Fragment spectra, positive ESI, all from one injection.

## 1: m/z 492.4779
228.233:2 252.268:11 [C17H34N+]
253.271:2 264.269:100 [C18H34N+]
265.271:21 266.275:2
282.279:15 [C18H36NO+] 283.283:3
492.476:1 [C32H62NO2+ (precursor)]
-> Lipid: Cer 18:1;O2/14:0 (C32H63NO3, [M+H-H2O]+). Double-bond positions are not determined. RT 626 s.

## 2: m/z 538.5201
82.066:1 93.071:1
181.083:2 236.238:12 [C16H30N+]
252.269:16 [C17H34N+] 253.270:2
254.246:2 256.265:1
264.269:100 [C18H34N+] 265.272:17
282.279:14 [C18H36NO+] 283.282:5
520.510:3 522.512:1
-> Cer 18:1;O2/16:0, C34H67NO3, [M+H]+; ceramide by its class-specific fragments. RT 667 s.

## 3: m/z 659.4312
109.102:100 [C8H13+] 119.086:20 [C9H11+]
133.101:16 [C10H13+] 135.080:23 [C9H11O+]
143.086:13 [C11H11+] 145.101:18 [C11H13+]
147.080:30 [C10H11O+] 149.096:25 [C10H13O+]
157.101:26 [C12H13+] 159.080:20 [C11H11O+]
159.117:15 [C12H15+] 161.096:21 [C11H13O+]
171.116:21 [C13H15+] 173.132:17 [C13H17+]
183.117:13 [C14H15+] 185.132:15 [C14H17+]
195.117:17 [C15H15+] 197.132:18 [C15H17+]
199.148:18 [C15H19+] 209.132:15 [C16H17+]
213.127:27 [C15H17O+] 215.143:14 [C15H19O+]
-> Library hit: Fucoxanthin; C42H58O6; [M+H]+; CC(=O)OC1CC(C)(C)C(=C=CC(C)=CC=CC(C)=CC=CC=C(C)C=CC=C(C)C(=O)CC23OC2(C)CC(O)CC3(C)C)C(C)(O)C1. Belongs to Lipids and lipid-like molecules > Prenol lipids. RT 503 s.

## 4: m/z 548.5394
90.977:12 135.002:12
158.964:14 176.066:5
225.033:6 226.951:5
240.967:8 252.271:6
264.269:100 [C18H34N+] 265.271:20
282.277:13 338.304:20
343.221:6 347.094:17
-> Cer 18:1;O2/18:0, C36H71NO3, [M+H-H2O]+; ceramide by its class-specific fragments. Double-bond positions are not determined. RT 720 s.

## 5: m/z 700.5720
146.981:5 197.082:2
252.269:11 [C17H34N+] 256.265:2
264.268:100 [C18H34N+] 265.272:16
282.278:12 [C18H36NO+] 283.281:5
285.243:2 502.499:6 [C34H64NO+]
503.493:3 514.462:8
515.471:3 520.505:21
521.506:8 638.445:8
639.457:7 682.566:6
683.571:4 684.574:2
697.530:3 698.528:4
-> Fragments are those of a hexosylceramide. Mass fits HexCer 18:1;O2/16:0, C40H77NO8, as [M+H]+. RT 600 s.

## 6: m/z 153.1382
96.081:11 [C6H10N+] 98.084:7
125.109:11 138.114:5
153.138:100 [C9H17N2+ (precursor)]
-> Composition C9H17N2+; not identified further. Estimated probability 1.00. RT 610 s.

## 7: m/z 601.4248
119.086:12 [C9H11+] 121.101:10 [C9H13+]
145.101:15 [C11H13+] 147.081:9 [C10H11O+]
151.076:10 [C9H11O2+] 157.102:11 [C12H13+]
159.116:11 [C12H15+] 161.132:7 [C12H17+]
163.111:9 [C11H15O+] 165.091:59 [C10H13O2+]
166.095:8 171.116:8 [C13H15+]
181.122:8 [C11H17O2+] 185.132:7 [C14H17+]
187.149:7 [C14H19+] 189.127:7 [C13H17O+]
203.142:26 221.153:100 [C14H21O2+]
222.156:13 287.200:9 [C19H27O2+]
340.240:10 440.292:8
-> Composition C40H57O4+; not identified further. Class: Prenol lipids. Estimated probability 1.00. RT 536 s.

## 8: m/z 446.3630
79.055:8 [C6H7+] 86.097:100 [C5H12N+]
87.100:12 93.070:9 [C7H9+]
105.069:10 [C8H9+] 119.086:17 [C9H11+]
121.101:14 [C9H13+] 131.085:9
132.102:81 [C6H14NO2+] 133.102:17
134.981:8 145.101:10 [C11H13+]
147.116:12 [C11H15+] 189.163:10 [C14H21+]
203.178:8 217.196:7 [C16H25+]
231.211:8 [C17H27+] 313.274:15
315.268:27 [C22H35O+] 316.270:10
377.245:11 446.363:7 [C28H48NO3+ (precursor)]
-> Lipid FA 22:4 amide of leucine (C28H47NO3, [M+H]+), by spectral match. Belongs to N-acyl amide. RT 509 s.

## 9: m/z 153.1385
84.069:2 96.082:12
111.091:8 [C6H11N2+] 125.108:13 [C7H13N2+]
153.138:100 [C9H17N2+ (precursor)]
-> Composition C9H17N2+; not identified further. Class: Azepanes. Estimated probability 1.00. RT 674 s.

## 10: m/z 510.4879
228.233:1 252.269:12 [C17H34N+]
253.271:2 264.268:100 [C18H34N+]
265.272:20 266.276:1
282.279:15 [C18H36NO+] 283.282:3
492.479:2
-> Fragments are those of a ceramide. Mass fits Cer 18:1;O2/14:0, C32H63NO3, as [M+H]+. RT 624 s.

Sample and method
Organism: Kyphosus sandwicensis
Instrument: maXis
Study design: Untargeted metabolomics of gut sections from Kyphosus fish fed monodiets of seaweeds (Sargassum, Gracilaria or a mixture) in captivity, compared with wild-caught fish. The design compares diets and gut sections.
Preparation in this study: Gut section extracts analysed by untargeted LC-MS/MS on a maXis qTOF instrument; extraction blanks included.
This injection: material: gut (foregut or midgut); setting: farmed; treatment: Sargassum diet
Dataset: Kyphosid gut samples from Kona monodiet trials Feb 2020
